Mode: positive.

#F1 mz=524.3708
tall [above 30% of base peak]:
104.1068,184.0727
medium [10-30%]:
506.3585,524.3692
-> Fragments are those of a lysophosphatidylcholine. Mass fits LPC 18:0, C26H54NO7P, as [M+H]+. Observed at 1438 s.

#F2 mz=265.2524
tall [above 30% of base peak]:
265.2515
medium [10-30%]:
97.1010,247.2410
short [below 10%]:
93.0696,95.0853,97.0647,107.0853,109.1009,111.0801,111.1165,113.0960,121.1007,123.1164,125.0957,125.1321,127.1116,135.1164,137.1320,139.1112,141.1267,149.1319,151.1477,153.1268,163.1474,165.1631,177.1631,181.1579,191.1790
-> Main product ions: 247.2410 C18H31+, 97.1010 C7H13+, 95.0853 C7H11+. Composition C18H33O+; not identified further. Class: Fatty Acyls. Observed at 1554 s.

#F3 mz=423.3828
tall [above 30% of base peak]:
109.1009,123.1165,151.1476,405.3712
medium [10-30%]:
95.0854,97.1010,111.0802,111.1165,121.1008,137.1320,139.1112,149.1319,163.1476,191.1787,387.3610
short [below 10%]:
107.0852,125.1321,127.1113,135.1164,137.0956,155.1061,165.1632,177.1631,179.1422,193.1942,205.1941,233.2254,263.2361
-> Fragment formulas: 405.3712 C27H49O2+, 151.1476 C11H19+, 137.1320 C10H17+, 123.1165 C9H15+, 109.1009 C8H13+, 95.0854 C7H11+. Composition C27H51O3+; not identified further. Observed at 1517 s.

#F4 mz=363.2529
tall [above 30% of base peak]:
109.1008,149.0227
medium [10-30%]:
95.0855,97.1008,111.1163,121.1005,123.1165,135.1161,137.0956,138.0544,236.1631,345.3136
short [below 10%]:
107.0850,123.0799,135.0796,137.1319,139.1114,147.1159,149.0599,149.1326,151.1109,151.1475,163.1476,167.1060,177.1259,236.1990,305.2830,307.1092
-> Ion C22H35O4+, likely [M+H]+ of C22H34O4; structure open. Class: Benzene and substituted derivatives. Observed at 1575 s.

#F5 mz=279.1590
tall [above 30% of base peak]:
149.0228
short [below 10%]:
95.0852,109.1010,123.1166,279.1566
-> [M+H]+ of C16H22O4. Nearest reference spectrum Dibutyl phthalate, c1(C(=O)OCCCC)ccccc1C(=O)OCCCC; the fit is partial, so an isomer is as likely. (Benzene and substituted derivatives). Observed at 1546 s.

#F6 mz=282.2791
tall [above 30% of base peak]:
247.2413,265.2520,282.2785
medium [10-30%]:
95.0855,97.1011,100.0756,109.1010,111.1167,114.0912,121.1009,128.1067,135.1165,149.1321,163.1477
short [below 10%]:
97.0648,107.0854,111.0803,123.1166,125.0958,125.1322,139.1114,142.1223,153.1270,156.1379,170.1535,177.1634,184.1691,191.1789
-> C18H35NO, seen as [M+H]+: FA 18:1 amide. (fatty acid amide). Observed at 1466 s.

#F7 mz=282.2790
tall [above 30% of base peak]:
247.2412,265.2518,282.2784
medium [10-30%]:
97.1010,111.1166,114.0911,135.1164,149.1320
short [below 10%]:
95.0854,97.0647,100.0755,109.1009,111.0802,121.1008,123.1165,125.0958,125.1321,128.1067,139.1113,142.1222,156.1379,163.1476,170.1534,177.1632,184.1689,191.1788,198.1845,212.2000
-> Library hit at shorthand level: FA 18:1 amide | C18H35NO | [M+H]+. Belongs to fatty acid amide. Observed at 1528 s.

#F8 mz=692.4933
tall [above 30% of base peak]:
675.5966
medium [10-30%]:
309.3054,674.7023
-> No confident match or formula. Observed at 1477 s.

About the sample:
Organism: Homo sapiens
Acquired on: LTQ Orbitrap Velos
Preparation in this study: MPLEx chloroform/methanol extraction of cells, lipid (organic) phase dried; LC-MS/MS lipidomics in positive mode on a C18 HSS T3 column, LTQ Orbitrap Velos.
Material: primary lung fibroblasts
Time: 12 h
Method: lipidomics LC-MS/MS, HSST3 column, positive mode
Treatment: icMERS-CoV infection
Title: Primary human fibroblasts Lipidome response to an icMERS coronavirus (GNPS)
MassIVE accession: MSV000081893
